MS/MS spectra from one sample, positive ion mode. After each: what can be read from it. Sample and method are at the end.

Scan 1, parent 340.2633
over 50%: 69.0696 [C5H9+], 81.0695 [C6H9+], 121.0645 [C8H9O+]
15 to 50%: 67.0539 [C5H7+], 93.0696 [C7H9+], 95.0852 [C7H11+], 96.0804 [C6H10N+], 105.0695 [C8H9+], 109.1009 [C8H13+], 119.0853 [C9H11+], 121.1009 [C9H13+], 147.1167 [C11H15+]
4 to 15%: 79.0540 [C6H7+], 84.0805 [C5H10N+], 91.0540 [C7H7+], 107.0852 [C8H11+], 123.1164 [C9H15+], 133.1009 [C10H13+], 135.1168 [C10H15+], 136.0756 [C8H10NO+], 161.1321 [C12H17+], 204.1381 [C13H18NO+]
Assignment: Composition C23H34NO+; not identified further. Class: Prenol lipids. Retention 9.1 min.

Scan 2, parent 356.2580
over 50%: 69.0698 [C5H9+], 81.0698 [C6H9+]
15 to 50%: 95.0855 [C7H11+], 107.0855 [C8H11+], 109.1012 [C8H13+], 121.1012 [C9H13+], 123.0440 [C7H7O2+], 135.0441 [C8H7O2+], 137.0598 [C8H9O2+], 146.0601 [C9H8NO+], 149.0598 [C9H9O2+], 161.0598 [C10H9O2+], 164.0706 [C9H10NO2+], 173.0599 [C11H9O2+], 175.0755 [C11H11O2+], 187.0755 [C12H11O2+], 189.0911 [C12H13O2+], 215.1070 [C14H15O2+]
4 to 15%: 67.0542 [C5H7+], 93.0698 [C7H9+], 135.1169 [C10H15+], 138.0677
Assignment: C23H34NO2+; most likely C23H33NO2 as [M+H]+. No structure assigned. Class: Prenol lipids. Retention 8.8 min.

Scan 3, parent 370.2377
over 50%: 81.0697 [C6H9+], 150.0551 [C8H8NO2+], 151.0627 [C8H9NO2+•]
15 to 50%: 69.0697 [C5H9+], 95.0854 [C7H11+], 109.1010 [C8H13+], 188.1071 [C12H14NO+], 234.1128 [C13H16NO3+]
4 to 15%: 67.0542 [C5H7+], 121.0648 [C8H9O+], 121.1010 [C9H13+], 145.1008 [C11H13+], 146.0962 [C10H12N+], 152.0707 [C8H10NO2+], 160.1129, 176.0715, 187.0994 [C12H13NO+•], 302.1768, 314.1748 [C19H24NO3+ (loss of C4H8)], 324.2322 [C22H30NO+ (loss of CH2O2)], 352.2275 [C23H30NO2+ (loss of H2O)], 370.2382 [C23H32NO3+ (precursor)]
Assignment: C23H32NO3+; most likely C23H31NO3 as [M+H]+. No structure assigned. Retention 9.0 min.

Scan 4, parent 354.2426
over 50%: 133.1011 [C10H13+], 217.1100 [C13H15NO2+•]
15 to 50%: 81.0697 [C6H9+], 162.1276 [C11H16N+], 202.0862 [C12H12NO2+]
4 to 15%: 69.0698 [C5H9+], 93.0698 [C7H9+], 95.0854 [C7H11+], 105.0697 [C8H9+], 107.0854 [C8H11+], 109.1011 [C8H13+], 119.0855 [C9H11+], 121.1012 [C9H13+], 137.0597 [C8H9O2+], 147.1168 [C11H15+], 150.0550 [C8H8NO2+], 152.0704 [C8H10NO2+], 216.1022 [C13H14NO2+]
up to 4%: 67.0541, 131.0853, 145.1012, 218.1180
Assignment: Composition C23H32NO2+; not identified further. Class: Prenol lipids. Retention 8.9 min.

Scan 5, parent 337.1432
over 50%: 149.0598 [C9H9O2+], 161.0598 [C10H9O2+], 165.0912 [C10H13O2+], 177.0913 [C11H13O2+]
15 to 50%: 131.0492 [C9H7O+], 135.0441 [C8H7O2+], 151.0755 [C9H11O2+], 189.0912 [C12H13O2+]
4 to 15%: 121.0649 [C8H9O+], 146.0728, 150.0677, 173.0600 [C11H9O2+], 185.0600 [C12H9O2+], 201.0912 [C13H13O2+], 306.1255
up to 4%: 103.0543, 136.0520, 174.0678, 199.0755, 248.1201, 279.1384, 307.1337
Assignment: Composition C21H21O4+; not identified further. Retention 8.6 min.

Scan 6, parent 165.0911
over 50%: 79.0540 [C6H7+ (loss of C4H6O2)], 107.0490 [C7H7O+ (loss of C3H6O)], 121.0648 [C8H9O+ (loss of C2H4O)]
15 to 50%: 91.0541 [C7H7+ (loss of C3H6O2)], 104.0619 [C8H8+•], 105.0698 [C8H9+ (loss of C2H4O2)], 120.0570 [C8H8O+•], 122.0725 [C8H10O+•], 149.0597 [C9H9O2+ (loss of CH4)], 165.0912 [C10H13O2+ (precursor)]
4 to 15%: 65.0384 [C5H5+], 77.0385 [C6H5+ (loss of C4H8O2)], 78.0462 [C6H6+•], 92.0620, 93.0697 [C7H9+ (loss of C3H4O2)], 94.0778, 95.0491 [C6H7O+ (loss of C4H6O)], 103.0543 [C8H7+ (loss of C2H6O2)], 105.0333 [C7H5O+ (loss of C3H8O)], 119.0493 [C8H7O+ (loss of C2H6O)], 135.0442 [C8H7O2+ (loss of C2H6)], 150.0679 [C9H10O2+•]
Assignment: Composition C10H13O2+; not identified further. May be an in-source fragment. Retention 8.6 min.

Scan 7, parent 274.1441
over 50%: 135.0438 [C8H7O2+]
15 to 50%: 115.0541 [C9H7+], 143.0490 [C10H7O+], 201.0544 [C12H9O3+ (loss of C4H11N)]
4 to 15%: 57.0697 [C4H9+], 117.0697 [C9H9+], 145.0647 [C10H9O+], 159.0438 [C10H7O2+], 171.0440 [C11H7O2+], 173.0597 [C11H9O2+]
up to 4%: 150.0549 [C8H8NO2+]
Assignment: [M+H]+ of Piperlonguminine (C16H19NO3); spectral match. CC(C)CNC(=O)C=CC=Cc1ccc2c(c1)OCO2. Belongs to Organoheterocyclic compounds / Benzodioxoles. Retention 9.1 min.

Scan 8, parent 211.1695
over 50%: 55.0540 [C4H7+], 67.0540 [C5H7+], 81.0696 [C6H9+], 95.0853 [C7H11+]
15 to 50%: 69.0696 [C5H9+], 79.0539 [C6H7+], 83.0854 [C6H11+], 91.0539 [C7H7+], 93.0697 [C7H9+], 105.0699 [C8H9+], 109.1010 [C8H13+], 119.0852
4 to 15%: 57.0697 [C4H9+], 71.0493 [C4H7O+], 83.0488 [C5H7O+], 85.0650 [C5H9O+], 95.0489 [C6H7O+], 97.0647 [C6H9O+], 107.0854 [C8H11+], 119.9573, 133.1009 [C10H13+ (loss of C3H10O2)], 147.1171 [C11H15+ (loss of C2H8O2)]
Assignment: Composition C13H23O2+; not identified further. Retention 8.4 min.

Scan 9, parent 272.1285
over 50%: 135.0439 [C8H7O2+], 201.0545 [C12H9O3+ (loss of C4H9N)]
15 to 50%: 98.0598 [C5H8NO+], 115.0541 [C9H7+], 143.0490 [C10H7O+], 171.0441 [C11H7O2+]
4 to 15%: 70.0649, 72.0805, 137.0834, 159.0439 [C10H7O2+], 173.0598 [C11H9O2+ (loss of C5H9NO)]
up to 4%: 136.0757 [C8H10NO+], 201.0898, 272.1278 [C16H18NO3+ (precursor)]
Assignment: Level 2: Piperyline | C16H17NO3 | [M+H]+ | O=C(C=CC=Cc1ccc2c(c1)OCO2)N1CCCC1. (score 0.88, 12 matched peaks). Retention 9.0 min.

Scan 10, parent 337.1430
over 50%: 149.0597 [C9H9O2+], 161.0597 [C10H9O2+], 165.0910 [C10H13O2+], 177.0910 [C11H13O2+]
15 to 50%: 131.0491 [C9H7O+], 135.0440 [C8H7O2+], 151.0753 [C9H11O2+], 189.0911 [C12H13O2+]
4 to 15%: 146.0726, 150.0675, 173.0598 [C11H9O2+], 185.0598 [C12H9O2+], 201.0909 [C13H13O2+], 279.1382 [C19H19O2+ (loss of C2H2O2)], 306.1251 [C20H18O3+•]
up to 4%: 103.0542, 121.0647, 136.0519, 174.0677, 199.0752, 248.1197, 307.1333
Assignment: Composition C21H21O4+; not identified further. Retention 8.7 min.

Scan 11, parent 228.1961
over 50%: 55.0541 [C4H7+], 67.0540 [C5H7+], 81.0696 [C6H9+], 95.0853 [C7H11+]
15 to 50%: 69.0697 [C5H9+], 83.0853 [C6H11+], 109.1010 [C8H13+]
4 to 15%: 55.9342, 57.0697 [C4H9+], 79.0540 [C6H7+], 90.9474, 91.0540 [C7H7+], 93.0697 [C7H9+], 97.1010 [C7H13+], 105.0696 [C8H9+], 107.0854 [C8H11+], 119.0854 [C9H11+], 133.1011 [C10H13+ (loss of C3H13NO2)]
up to 4%: 71.0489, 85.0646, 123.1167, 128.9507
Assignment: Composition C13H26NO2+; not identified further. Retention 8.4 min.

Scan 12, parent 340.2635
over 50%: 69.0696 [C5H9+], 81.0696 [C6H9+], 121.0646 [C8H9O+]
15 to 50%: 67.0540 [C5H7+], 93.0696 [C7H9+], 95.0853 [C7H11+], 96.0805 [C6H10N+], 105.0696 [C8H9+], 109.1009 [C8H13+], 119.0854 [C9H11+], 147.1167 [C11H15+]
4 to 15%: 79.0540 [C6H7+], 84.0804 [C5H10N+], 91.0540 [C7H7+], 107.0854 [C8H11+], 121.1010 [C9H13+], 123.1168 [C9H15+], 133.1012 [C10H13+], 135.1165 [C10H15+], 136.0755 [C8H10NO+], 204.1385 [C13H18NO+], 246.1853 [C16H24NO+ (loss of C7H10)]
Assignment: Composition C23H34NO+; not identified further. Class: Prenol lipids. Retention 9.0 min.

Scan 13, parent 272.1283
over 50%: 135.0440 [C8H7O2+], 201.0545 [C12H9O3+ (loss of C4H9N)]
15 to 50%: 98.0600 [C5H8NO+], 115.0542 [C9H7+], 143.0492 [C10H7O+], 171.0441 [C11H7O2+]
4 to 15%: 70.0651, 72.0807, 137.0835, 159.0440 [C10H7O2+], 173.0598 [C11H9O2+ (loss of C5H9NO)]
up to 4%: 117.0699 [C9H9+], 136.0758 [C8H10NO+], 272.1280 [C16H18NO3+ (precursor)]
Assignment: Putatively Piperyline (C16H17NO3, [M+H]+): O=C(C=CC=Cc1ccc2c(c1)OCO2)N1CCCC1. Belongs to Organoheterocyclic compounds > Benzodioxoles. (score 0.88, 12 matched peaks). Retention 8.5 min.

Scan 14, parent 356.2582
over 50%: 69.0696 [C5H9+], 81.0696 [C6H9+]
15 to 50%: 93.0696 [C7H9+], 95.0853 [C7H11+], 107.0853 [C8H11+], 109.1009 [C8H13+], 121.1009 [C9H13+], 143.0490 [C10H7O+], 164.0702 [C9H10NO2+], 187.0754 [C12H11O2+], 215.1074
4 to 15%: 67.0541 [C5H7+], 79.0539 [C6H7+], 115.0545 [C9H7+], 135.1170 [C10H15+], 137.0596 [C8H9O2+], 149.0596 [C9H9O2+], 157.0647 [C11H9O+], 161.0601 [C10H9O2+], 173.0596 [C11H9O2+], 175.0755 [C11H11O2+], 197.0962 [C14H13O+]
Assignment: C23H34NO2+; most likely C23H33NO2 as [M+H]+. No structure assigned. Retention 9.1 min.

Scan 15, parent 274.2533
over 50%: 122.0963 [C8H12N+]
15 to 50%: 69.0697 [C5H9+], 81.0697 [C6H9+], 137.1199, 138.1277 [C9H16N+]
4 to 15%: 67.0540 [C5H7+], 70.0649 [C4H8N+], 72.0806 [C4H10N+], 93.0697 [C7H9+], 95.0853 [C7H11+], 105.0697 [C8H9+], 107.0854 [C8H11+], 109.1010 [C8H13+], 121.1011 [C9H13+], 124.1120 [C8H14N+], 147.1168 [C11H15+]
up to 4%: 79.0540, 95.0728, 119.0854, 136.1121
Assignment: C19H32N+; most likely C19H31N as [M+H]+. No structure assigned. Retention 9.2 min.

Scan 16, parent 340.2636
over 50%: 69.0696 [C5H9+], 81.0696 [C6H9+], 121.0646 [C8H9O+]
15 to 50%: 67.0539 [C5H7+], 93.0696 [C7H9+], 95.0853 [C7H11+], 96.0806 [C6H10N+], 105.0696 [C8H9+], 109.1009 [C8H13+], 119.0850 [C9H11+], 147.1167 [C11H15+]
4 to 15%: 79.0541 [C6H7+], 84.0804 [C5H10N+], 91.0544 [C7H7+], 107.0851 [C8H11+], 121.1012 [C9H13+], 133.1011 [C10H13+], 135.1171 [C10H15+], 161.1322 [C12H17+], 204.1388 [C13H18NO+], 333.9149
Assignment: Composition C23H34NO+; not identified further. Class: Prenol lipids. Retention 9.0 min.

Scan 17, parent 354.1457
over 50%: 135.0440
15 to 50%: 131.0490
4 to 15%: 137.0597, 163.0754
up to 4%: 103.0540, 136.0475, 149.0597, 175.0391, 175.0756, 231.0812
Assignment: No confident match or formula. Retention 8.6 min.

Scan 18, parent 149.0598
over 50%: 65.0384 [C5H5+ (loss of C4H4O2)], 91.0540 [C7H7+ (loss of C2H2O2)]
15 to 50%: 93.0696 [C7H9+ (loss of C2O2)], 95.0489 [C6H7O+ (loss of C3H2O)], 103.0539 [C8H7+ (loss of CH2O2)], 119.0490 [C8H7O+ (loss of CH2O)], 149.0597 [C9H9O2+ (precursor)]
4 to 15%: 53.0385 [C4H5+ (loss of C5H4O2)], 71.9291, 79.0541 [C6H7+ (loss of C3H2O2)], 111.0435 [C6H7O2+ (loss of C3H2)], 121.0285 [C7H5O2+ (loss of C2H4)]
up to 4%: 77.0384, 81.0694, 93.0333, 109.0657, 146.0238
Assignment: Composition C9H9O2+; not identified further. Retention 8.7 min.

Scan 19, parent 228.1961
over 50%: 55.0541 [C4H7+], 67.0540 [C5H7+], 81.0697 [C6H9+], 95.0854 [C7H11+]
15 to 50%: 55.9343, 69.0697 [C5H9+], 83.0854 [C6H11+], 109.1011 [C8H13+]
4 to 15%: 57.0698 [C4H9+], 72.9370, 79.0541 [C6H7+], 90.9475, 91.0541 [C7H7+], 93.0697 [C7H9+], 97.1010 [C7H13+], 105.0698 [C8H9+], 119.0856 [C9H11+], 133.1013 [C10H13+ (loss of C3H13NO2)]
up to 4%: 73.9447, 107.0854, 123.1170, 128.9508
Assignment: Composition C13H26NO2+; not identified further. Retention 8.4 min.

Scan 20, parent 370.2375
over 50%: 270.1490 [C17H20NO2+], 288.1597 [C17H22NO3+ (loss of C6H10)], 342.2422 [C22H32NO2+ (loss of CO)], 370.2372 [C23H32NO3+ (precursor)]
15 to 50%: 287.1517 [C17H21NO3+•], 312.1956 [C20H26NO2+ (loss of C3H6O)]
4 to 15%: 178.0862 [C10H12NO2+], 202.0861 [C12H12NO2+], 216.1019 [C13H14NO2+], 218.1179 [C13H16NO2+], 230.1178 [C14H16NO2+], 230.1541 [C15H20NO+], 242.1176 [C15H16NO2+], 286.1439 [C17H20NO3+ (loss of C6H12)], 294.1852 [C20H24NO+ (loss of C3H8O2)], 324.2317 [C22H30NO+ (loss of CH2O2)], 352.2267 [C23H30NO2+ (loss of H2O)]
up to 4%: 214.0865, 215.0937, 258.1484, 314.1747, 337.2030
Assignment: Composition C23H32NO3+; not identified further. Retention 8.2 min.

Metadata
Source: Piper
Acquired on: Orbitrap ID-X
Preparation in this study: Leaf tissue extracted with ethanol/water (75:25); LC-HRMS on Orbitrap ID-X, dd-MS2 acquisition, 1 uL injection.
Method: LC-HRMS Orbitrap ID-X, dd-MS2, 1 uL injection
Extract: ethanol/water 75:25
Material: leaf
Dataset: Piper Plants LC-HRMS Screening
MassIVE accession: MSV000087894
